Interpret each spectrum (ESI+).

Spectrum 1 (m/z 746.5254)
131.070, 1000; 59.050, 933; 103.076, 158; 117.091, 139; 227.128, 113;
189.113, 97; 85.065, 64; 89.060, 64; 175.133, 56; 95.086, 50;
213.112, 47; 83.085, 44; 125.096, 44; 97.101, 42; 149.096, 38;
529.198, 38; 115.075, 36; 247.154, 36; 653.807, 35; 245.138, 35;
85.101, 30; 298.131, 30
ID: Likely formula C36H72O14 ([M+NH4]+, ion C36H76NO14+). Estimated probability 0.91. It comes off at 5.0 min.
Ranked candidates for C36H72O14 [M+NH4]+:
  CC(O)COC(C)COC(C)COC(C)COC(C)COC(C)COC(C)COC(C)COC(C)COC(C)COC(C)COCCC(=O)O 0.15
  something else 0.85
Peak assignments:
  m/z 227.128 C12H19O4+
  m/z 213.112 C11H17O4+
  m/z 189.113 C9H17O4+
  m/z 175.133 C9H19O3+
  m/z 131.070 C6H11O3+
  m/z 125.096 C8H13O+
  m/z 117.091 C6H13O2+
  m/z 103.076 C5H11O2+
  m/z 97.101 C7H13+
  m/z 95.086 C7H11+
  m/z 89.060 C4H9O2+
  m/z 85.065 C5H9O+
  m/z 83.085 C6H11+
  m/z 59.050 C3H7O+

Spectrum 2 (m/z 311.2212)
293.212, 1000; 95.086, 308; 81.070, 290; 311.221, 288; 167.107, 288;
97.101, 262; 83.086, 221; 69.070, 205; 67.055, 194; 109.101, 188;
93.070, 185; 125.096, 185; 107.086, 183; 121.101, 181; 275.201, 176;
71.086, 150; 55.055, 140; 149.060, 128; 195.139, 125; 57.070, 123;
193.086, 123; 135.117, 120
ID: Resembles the [M+H]+ spectrum of FA 18:2;O (m/z 297.2424); the precursor differs by +O -H2. Ion C18H31O4+, neutral C18H30O4. Treat the relationship as a lead only. It comes off at 5.0 min.
Peak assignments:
  m/z 311.221 C18H31O4+ precursor
  m/z 293.212 C18H29O3+ loss of H2O
  m/z 275.201 C18H27O2+ loss of 2 H2O
  m/z 167.107 C10H15O2+
  m/z 149.060 C9H9O2+
  m/z 135.117 C10H15+
  m/z 125.096 C8H13O+
  m/z 121.101 C9H13+
  m/z 109.101 C8H13+
  m/z 107.086 C8H11+
  m/z 97.101 C7H13+
  m/z 95.086 C7H11+
  m/z 93.070 C7H9+
  m/z 83.086 C6H11+
  m/z 81.070 C6H9+
  m/z 71.086 C5H11+
  m/z 69.070 C5H9+
  m/z 67.055 C5H7+
  m/z 57.070 C4H9+
  m/z 55.055 C4H7+

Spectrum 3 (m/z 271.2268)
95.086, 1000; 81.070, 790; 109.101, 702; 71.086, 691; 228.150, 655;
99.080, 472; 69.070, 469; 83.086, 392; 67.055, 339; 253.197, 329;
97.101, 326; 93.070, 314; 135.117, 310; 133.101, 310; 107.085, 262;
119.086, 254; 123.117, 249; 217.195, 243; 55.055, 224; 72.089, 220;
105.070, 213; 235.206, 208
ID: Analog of FA 18:2;O; mass difference -26.0157, -C2H2. Formula C16H30O3, [M+H]+. The scaffold is a hypothesis. It comes off at 5.2 min.
Peak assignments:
  m/z 235.206 C16H27O+ loss of 2 H2O
  m/z 217.195 C16H25+ loss of 3 H2O
  m/z 135.117 C10H15+
  m/z 133.101 C10H13+
  m/z 123.117 C9H15+
  m/z 119.086 C9H11+
  m/z 109.101 C8H13+
  m/z 107.085 C8H11+
  m/z 105.070 C8H9+
  m/z 99.080 C6H11O+
  m/z 97.101 C7H13+
  m/z 95.086 C7H11+
  m/z 93.070 C7H9+
  m/z 83.086 C6H11+
  m/z 81.070 C6H9+
  m/z 71.086 C5H11+
  m/z 69.070 C5H9+
  m/z 67.055 C5H7+
  m/z 55.055 C4H7+

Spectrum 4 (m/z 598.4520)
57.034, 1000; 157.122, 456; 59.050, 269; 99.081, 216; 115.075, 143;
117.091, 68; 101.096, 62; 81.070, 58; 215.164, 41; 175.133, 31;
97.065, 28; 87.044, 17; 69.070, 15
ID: Likely formula C30H60O10 ([M+NH4]+, ion C30H64NO10+). Estimated probability 0.95. It comes off at 5.3 min.
Ranked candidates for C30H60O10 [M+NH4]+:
  C=CCOCC(C)OCC(C)OCC(C)OCC(C)OCC(C)OCC(C)OCC(C)OCC(C)OCC(C)O (in silico) 0.18
  C=CCOC(C)COC(C)COC(C)COC(C)COC(C)COC(C)COC(C)COC(C)COC(C)CO (in silico) 0.05
  something else 0.77
Peak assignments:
  m/z 215.164 C12H23O3+
  m/z 157.122 C9H17O2+
  m/z 117.091 C6H13O2+
  m/z 115.075 C6H11O2+
  m/z 101.096 C6H13O+
  m/z 99.081 C6H11O+
  m/z 81.070 C6H9+
  m/z 59.050 C3H7O+
  m/z 57.034 C3H5O+

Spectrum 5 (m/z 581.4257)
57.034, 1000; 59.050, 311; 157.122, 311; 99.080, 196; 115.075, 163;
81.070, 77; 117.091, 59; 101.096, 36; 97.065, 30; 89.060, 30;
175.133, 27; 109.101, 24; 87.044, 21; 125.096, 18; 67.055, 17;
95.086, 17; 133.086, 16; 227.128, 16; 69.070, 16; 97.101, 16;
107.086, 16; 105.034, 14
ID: Composition C30H61O10+; not identified further. Estimated probability 0.96. It comes off at 5.3 min.
Peak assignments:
  m/z 157.122 C9H17O2+
  m/z 117.091 C6H13O2+
  m/z 115.075 C6H11O2+
  m/z 99.080 C6H11O+
  m/z 81.070 C6H9+
  m/z 59.050 C3H7O+
  m/z 57.034 C3H5O+

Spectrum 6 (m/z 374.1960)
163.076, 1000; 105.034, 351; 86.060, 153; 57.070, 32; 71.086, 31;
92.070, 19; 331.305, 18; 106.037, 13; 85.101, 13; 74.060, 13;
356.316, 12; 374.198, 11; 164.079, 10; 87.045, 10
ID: Ion formula probably C21H28NO5+. Estimated probability 0.72. It comes off at 5.4 min.
Peak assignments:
  m/z 374.198 C21H28NO5+ precursor
  m/z 163.076 C10H11O2+
  m/z 105.034 C7H5O+

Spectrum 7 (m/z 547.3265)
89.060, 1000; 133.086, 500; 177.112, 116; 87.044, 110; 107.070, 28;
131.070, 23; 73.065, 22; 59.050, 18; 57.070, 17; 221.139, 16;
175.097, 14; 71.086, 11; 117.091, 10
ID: Formula only (level 4): C31H46O8, [M+H]+. It comes off at 5.9 min.
Peak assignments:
  m/z 87.044 C4H7O2+

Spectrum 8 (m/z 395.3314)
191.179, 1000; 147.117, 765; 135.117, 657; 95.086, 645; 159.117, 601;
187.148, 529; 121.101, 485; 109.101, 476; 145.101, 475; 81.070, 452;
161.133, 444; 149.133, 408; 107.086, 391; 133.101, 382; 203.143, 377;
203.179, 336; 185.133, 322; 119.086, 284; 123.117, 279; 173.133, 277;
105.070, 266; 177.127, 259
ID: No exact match. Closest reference: Allobetulin, CC1(C)CCC23CCC4(C)C(CCC5C6(C)CCC(O)C(C)(C)C6CCC54C)C2C1OC3 ([M+H-H2O]+ 425.3778), shifted by -30.0470 (-C2H6). That gives C28H43O+. Treat the relationship as a lead only. It comes off at 6.4 min.
Peak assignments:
  m/z 203.179 C15H23+
  m/z 203.143 C14H19O+
  m/z 191.179 C14H23+
  m/z 187.148 C14H19+
  m/z 185.133 C14H17+
  m/z 173.133 C13H17+
  m/z 161.133 C12H17+
  m/z 159.117 C12H15+
  m/z 149.133 C11H17+
  m/z 147.117 C11H15+
  m/z 145.101 C11H13+
  m/z 135.117 C10H15+
  m/z 133.101 C10H13+
  m/z 123.117 C9H15+
  m/z 121.101 C9H13+
  m/z 119.086 C9H11+
  m/z 109.101 C8H13+
  m/z 107.086 C8H11+
  m/z 105.070 C8H9+
  m/z 95.086 C7H11+
  m/z 81.070 C6H9+

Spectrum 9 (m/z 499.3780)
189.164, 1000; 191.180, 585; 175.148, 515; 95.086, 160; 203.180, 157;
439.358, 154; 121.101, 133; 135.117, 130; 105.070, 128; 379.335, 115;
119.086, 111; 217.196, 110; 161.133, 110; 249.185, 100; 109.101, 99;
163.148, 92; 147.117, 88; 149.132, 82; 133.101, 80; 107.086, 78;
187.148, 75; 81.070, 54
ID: Composition C32H51O4+; not identified further. Estimated probability 1.00. It comes off at 6.6 min.
Peak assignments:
  m/z 439.358 C30H47O2+ loss of C2H4O2
  m/z 249.185 C16H25O2+
  m/z 203.180 C15H23+
  m/z 191.180 C14H23+
  m/z 189.164 C14H21+
  m/z 187.148 C14H19+
  m/z 175.148 C13H19+
  m/z 163.148 C12H19+
  m/z 161.133 C12H17+
  m/z 149.132 C11H17+
  m/z 147.117 C11H15+
  m/z 135.117 C10H15+
  m/z 133.101 C10H13+
  m/z 121.101 C9H13+
  m/z 119.086 C9H11+
  m/z 109.101 C8H13+
  m/z 107.086 C8H11+
  m/z 105.070 C8H9+
  m/z 95.086 C7H11+
  m/z 81.070 C6H9+

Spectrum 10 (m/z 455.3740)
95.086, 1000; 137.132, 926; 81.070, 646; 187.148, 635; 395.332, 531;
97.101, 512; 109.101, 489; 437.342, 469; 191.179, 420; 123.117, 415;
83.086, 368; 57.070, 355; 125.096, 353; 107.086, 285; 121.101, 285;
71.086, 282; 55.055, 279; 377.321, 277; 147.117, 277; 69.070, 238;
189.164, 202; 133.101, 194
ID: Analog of MG 24:1; mass difference +13.9793, +O -H2. So [M+H]+ of C27H50O5. Treat the relationship as a lead only. It comes off at 6.9 min.
Peak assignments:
  m/z 191.179 C14H23+
  m/z 189.164 C14H21+
  m/z 187.148 C14H19+
  m/z 147.117 C11H15+
  m/z 137.132 C10H17+
  m/z 133.101 C10H13+
  m/z 125.096 C8H13O+
  m/z 123.117 C9H15+
  m/z 121.101 C9H13+
  m/z 109.101 C8H13+
  m/z 107.086 C8H11+
  m/z 97.101 C7H13+
  m/z 95.086 C7H11+
  m/z 83.086 C6H11+
  m/z 81.070 C6H9+
  m/z 71.086 C5H11+
  m/z 69.070 C5H9+
  m/z 57.070 C4H9+
  m/z 55.055 C4H7+

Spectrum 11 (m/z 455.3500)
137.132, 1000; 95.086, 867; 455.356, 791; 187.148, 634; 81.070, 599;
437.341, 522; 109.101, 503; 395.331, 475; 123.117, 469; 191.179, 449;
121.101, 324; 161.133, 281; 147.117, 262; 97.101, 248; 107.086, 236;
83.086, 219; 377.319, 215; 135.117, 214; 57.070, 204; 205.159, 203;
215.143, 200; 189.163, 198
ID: [M+H]+ of C30H46O3; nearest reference CC(=CCCC(C)C1CCC2(C)C3=CCC4C(C)(C)C(=O)CCC4(C)C3CCC12C)C(=O)O, or a close isomer. It comes off at 6.9 min.
Peak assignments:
  m/z 455.356 C30H47O3+ precursor
  m/z 437.341 C30H45O2+ loss of H2O
  m/z 205.159 C14H21O+
  m/z 189.163 C14H21+
  m/z 187.148 C14H19+
  m/z 161.133 C12H17+
  m/z 147.117 C11H15+
  m/z 137.132 C10H17+
  m/z 135.117 C10H15+
  m/z 123.117 C9H15+
  m/z 121.101 C9H13+
  m/z 109.101 C8H13+
  m/z 107.086 C8H11+
  m/z 95.086 C7H11+
  m/z 83.086 C6H11+
  m/z 81.070 C6H9+

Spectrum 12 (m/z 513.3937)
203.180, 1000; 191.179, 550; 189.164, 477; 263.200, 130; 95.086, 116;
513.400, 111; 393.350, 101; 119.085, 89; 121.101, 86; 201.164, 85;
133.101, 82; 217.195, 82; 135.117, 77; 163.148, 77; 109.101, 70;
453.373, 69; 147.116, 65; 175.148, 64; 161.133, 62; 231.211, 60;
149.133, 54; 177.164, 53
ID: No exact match. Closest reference: Ursolic acid 3-acetate, CC(=O)OC1CCC2(C)C(CCC3(C)C2CC=C2C4C(C)C(C)CCC4(C(=O)O)CCC23C)C1(C)C ([M+H]+ 499.3782), shifted by +14.0157 (+CH2). So [M+H]+ of C33H52O4. Most simply one more CH2 (methylated form or homolog), position undetermined. The formula is firmer than the structure. It comes off at 7.0 min.
Peak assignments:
  m/z 513.400 C33H53O4+ precursor
  m/z 453.373 C31H49O2+ loss of C2H4O2
  m/z 393.350 C29H45+
  m/z 263.200 C17H27O2+
  m/z 231.211 C17H27+
  m/z 217.195 C16H25+
  m/z 203.180 C15H23+
  m/z 201.164 C15H21+
  m/z 191.179 C14H23+
  m/z 189.164 C14H21+
  m/z 177.164 C13H21+
  m/z 175.148 C13H19+
  m/z 163.148 C12H19+
  m/z 161.133 C12H17+
  m/z 149.133 C11H17+
  m/z 147.116 C11H15+
  m/z 135.117 C10H15+
  m/z 133.101 C10H13+
  m/z 121.101 C9H13+
  m/z 119.085 C9H11+
  m/z 109.101 C8H13+
  m/z 95.086 C7H11+

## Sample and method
Species: Homo sapiens
MS platform: Q Exactive
Study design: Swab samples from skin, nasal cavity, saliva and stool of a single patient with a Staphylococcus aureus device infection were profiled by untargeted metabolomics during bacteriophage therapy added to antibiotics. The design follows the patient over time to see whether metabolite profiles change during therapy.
Extract: methanol-water (4:1)
Time: day 13
Material: saliva swab
Treatment: bacteriophage therapy with antibiotics
Clinical group: Staphylococcus aureus device infection
Method: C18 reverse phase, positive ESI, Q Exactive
Title: Bacteriophage
